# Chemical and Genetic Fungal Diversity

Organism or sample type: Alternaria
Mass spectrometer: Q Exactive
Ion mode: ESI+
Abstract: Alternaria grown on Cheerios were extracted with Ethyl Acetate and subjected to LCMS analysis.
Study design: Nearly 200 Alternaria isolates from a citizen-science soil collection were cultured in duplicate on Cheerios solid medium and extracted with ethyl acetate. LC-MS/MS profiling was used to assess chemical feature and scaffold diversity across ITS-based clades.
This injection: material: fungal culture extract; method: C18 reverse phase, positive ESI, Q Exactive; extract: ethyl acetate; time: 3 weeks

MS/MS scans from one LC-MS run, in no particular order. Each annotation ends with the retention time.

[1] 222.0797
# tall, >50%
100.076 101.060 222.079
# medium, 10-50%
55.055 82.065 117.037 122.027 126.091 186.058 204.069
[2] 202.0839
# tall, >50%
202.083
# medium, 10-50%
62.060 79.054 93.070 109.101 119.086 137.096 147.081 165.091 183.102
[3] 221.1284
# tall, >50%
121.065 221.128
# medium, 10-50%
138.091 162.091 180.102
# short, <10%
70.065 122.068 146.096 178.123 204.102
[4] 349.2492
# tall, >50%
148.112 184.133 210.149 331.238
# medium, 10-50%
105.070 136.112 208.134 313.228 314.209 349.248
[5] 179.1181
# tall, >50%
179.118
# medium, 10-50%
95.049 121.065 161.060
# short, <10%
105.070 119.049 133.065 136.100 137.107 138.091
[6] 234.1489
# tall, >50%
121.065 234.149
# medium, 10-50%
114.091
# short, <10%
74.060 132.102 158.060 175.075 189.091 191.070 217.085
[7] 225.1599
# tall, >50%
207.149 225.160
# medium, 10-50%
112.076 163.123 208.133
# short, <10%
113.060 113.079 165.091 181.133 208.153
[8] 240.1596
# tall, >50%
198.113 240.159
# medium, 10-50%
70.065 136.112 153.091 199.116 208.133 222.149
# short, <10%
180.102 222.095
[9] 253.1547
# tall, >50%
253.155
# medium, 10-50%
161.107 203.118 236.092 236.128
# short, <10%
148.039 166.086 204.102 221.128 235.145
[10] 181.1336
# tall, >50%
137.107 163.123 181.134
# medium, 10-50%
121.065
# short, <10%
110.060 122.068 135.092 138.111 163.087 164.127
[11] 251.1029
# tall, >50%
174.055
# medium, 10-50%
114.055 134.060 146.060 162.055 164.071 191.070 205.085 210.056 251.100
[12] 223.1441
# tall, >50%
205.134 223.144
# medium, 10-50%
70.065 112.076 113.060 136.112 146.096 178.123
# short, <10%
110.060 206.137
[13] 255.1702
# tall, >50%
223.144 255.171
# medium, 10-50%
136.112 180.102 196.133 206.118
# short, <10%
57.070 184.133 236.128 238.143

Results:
1 (222.0797): Likely formula C8H15NO4S ([M+H]+, ion C8H16NO4S+). Likely class: Carboxylic acids and derivatives. (p = 0.94). It comes off at 0.6 min.
Ranked candidates for C8H15NO4S [M+H]+: 5-[[(1R)-1-carboxy-2-sulfanylethyl]amino]pentanoic acid, O=C(O)CCCCNC(CS)C(=O)O (15%); none of these (85%)
Fragment ions: 222.079 = C8H16NO4S+ precursor; 204.069 = C8H14NO3S+ (loss of H2O); 186.058 = C8H12NO2S+ (loss of 2 H2O); 126.091 = C7H12NO+ (loss of CH4O3S); 122.027 = C3H8NO2S+; 117.037 = C5H9OS+; 101.060 = C5H9O2+; 100.076 = C5H10NO+; 82.065 = C5H8N+; 55.055 = C4H7+
2 (202.0839): Composition C10H13NNaO2+; not identified further. This ion alone may not settle the call. (p = 0.93). It comes off at 1.5 min.
Fragment ions: 202.083 = C10H13NNaO2+ precursor; 165.091 = C10H13O2+ (loss of NNa); 147.081 = C10H11O+ (loss of H2NNaO); 137.096 = C9H13O+ (loss of CNNaO); 119.086 = C9H11+ (loss of CH2NNaO2); 109.101 = C8H13+ (loss of C2NNaO2); 93.070 = C7H9+; 79.054 = C6H7+; 62.060 = C2H8NO+
3 (221.1284): Composition C12H17N2O2+; not identified further. (p = 1.00). It comes off at 1.3 min.
Fragment ions: 221.128 = C12H17N2O2+ precursor; 204.102 = C12H14NO2+ (loss of NH3); 180.102 = C10H14NO2+ (loss of C2H3N); 178.123 = C11H16NO+ (loss of HNCO); 162.091 = C10H12NO+ (loss of C2H5NO); 138.091 = C8H12NO+ (loss of C4H5NO); 121.065 = C8H9O+
4 (349.2492): Ion formula probably C20H33N2O3+. (p = 0.79). It comes off at 0.8 min.
Fragment ions: 349.248 = C20H33N2O3+ precursor; 331.238 = C20H31N2O2+ (loss of H2O); 313.228 = C20H29N2O+ (loss of 2 H2O); 210.149 = C12H20NO2+; 208.134 = C12H18NO2+; 184.133 = C10H18NO2+; 148.112 = C10H14N+; 136.112 = C9H14N+; 105.070 = C8H9+
5 (179.1181): Composition C10H15N2O+; not identified further. (p = 1.00). It comes off at 2.3 min.
Fragment ions: 179.118 = C10H15N2O+ precursor; 138.091 = C8H12NO+ (loss of C2H3N); 137.107 = C8H13N2+ (loss of C2H2O); 136.100 = C8H12N2+•; 133.065 = C9H9O+ (loss of CH6N2); 121.065 = C8H9O+ (loss of C2H6N2); 119.049 = C8H7O+ (loss of C2H8N2); 105.070 = C8H9+ (loss of C2H6N2O); 95.049 = C6H7O+ (loss of C4H8N2)
6 (234.1489): Composition C14H20NO2+; not identified further. Likely class: Phenols. It comes off at 0.6 min.
Fragment ions: 234.149 = C14H20NO2+ precursor; 189.091 = C12H13O2+ (loss of C2H7N); 175.075 = C11H11O2+ (loss of C3H9N); 121.065 = C8H9O+; 114.091 = C6H12NO+; 74.060 = C3H8NO+
7 (225.1599): Composition C12H21N2O2+; not identified further. It comes off at 2.4 min.
Fragment ions: 225.160 = C12H21N2O2+ precursor; 208.133 = C12H18NO2+ (loss of NH3); 207.149 = C12H19N2O+ (loss of H2O); 181.133 = C10H17N2O+ (loss of C2H4O); 165.091 = C10H13O2+ (loss of C2H8N2); 163.123 = C10H15N2+ (loss of C2H6O2); 113.060 = C6H9O2+; 112.076 = C6H10NO+
8 (240.1596): Ion formula probably C13H22NO3+. It comes off at 2.3 min.
Fragment ions: 240.159 = C13H22NO3+ precursor; 222.149 = C13H20NO2+ (loss of H2O); 208.133 = C12H18NO2+ (loss of CH4O); 198.113 = C10H16NO3+ (loss of C3H6); 180.102 = C10H14NO2+ (loss of C3H8O); 153.091 = C9H13O2+ (loss of C4H9NO); 136.112 = C9H14N+; 70.065 = C4H8N+
9 (253.1547): Composition C13H21N2O3+; not identified further. (p = 0.96). It comes off at 0.7 min.
Fragment ions: 253.155 = C13H21N2O3+ precursor; 236.128 = C13H18NO3+ (loss of NH3); 235.145 = C13H19N2O2+ (loss of H2O); 221.128 = C12H17N2O2+ (loss of CH4O); 204.102 = C12H14NO2+ (loss of CH7NO); 203.118 = C12H15N2O+ (loss of CH6O2); 166.086 = C9H12NO2+ (loss of C4H9NO); 161.107 = C10H13N2+ (loss of C3H8O3)
10 (181.1336): Likely formula C10H16N2O ([M+H]+, ion C10H17N2O+). (p = 0.81). It comes off at 2.0 min.
Fragment ions: 181.134 = C10H17N2O+ precursor; 163.123 = C10H15N2+ (loss of H2O); 137.107 = C8H13N2+ (loss of C2H4O); 135.092 = C8H11N2+ (loss of C2H6O); 121.065 = C8H9O+ (loss of C2H8N2); 110.060 = C6H8NO+ (loss of C4H9N)
11 (251.1029): Composition C12H15N2O4+; not identified further. It comes off at 1.0 min.
Fragment ions: 191.070 = C11H11O3+ (loss of CH4N2O); 174.055 = C10H8NO2+ (loss of C2H7NO2); 164.071 = C9H10NO2+ (loss of C3H5NO2); 162.055 = C9H8NO2+ (loss of C3H7NO2); 146.060 = C9H8NO+; 134.060 = C8H8NO+; 114.055 = C5H8NO2+
12 (223.1441): Composition C12H19N2O2+; not identified further. (p = 0.94). It comes off at 1.7 min.
Fragment ions: 223.144 = C12H19N2O2+ precursor; 205.134 = C12H17N2O+ (loss of H2O); 178.123 = C11H16NO+ (loss of CH3NO); 146.096 = C10H12N+ (loss of C2H7NO2); 136.112 = C9H14N+ (loss of C3H5NO2); 113.060 = C6H9O2+; 112.076 = C6H10NO+; 110.060 = C6H8NO+; 70.065 = C4H8N+
13 (255.1702): Ion formula probably C13H23N2O3+. This ion alone may not settle the call. (p = 0.57). It comes off at 0.5 min.
Fragment ions: 255.171 = C13H23N2O3+ precursor; 238.143 = C13H20NO3+ (loss of NH3); 223.144 = C12H19N2O2+ (loss of CH4O); 206.118 = C12H16NO2+ (loss of CH7NO); 196.133 = C11H18NO2+ (loss of C2H5NO); 184.133 = C10H18NO2+ (loss of C3H5NO); 180.102 = C10H14NO2+ (loss of C3H9NO); 136.112 = C9H14N+; 57.070 = C4H9+
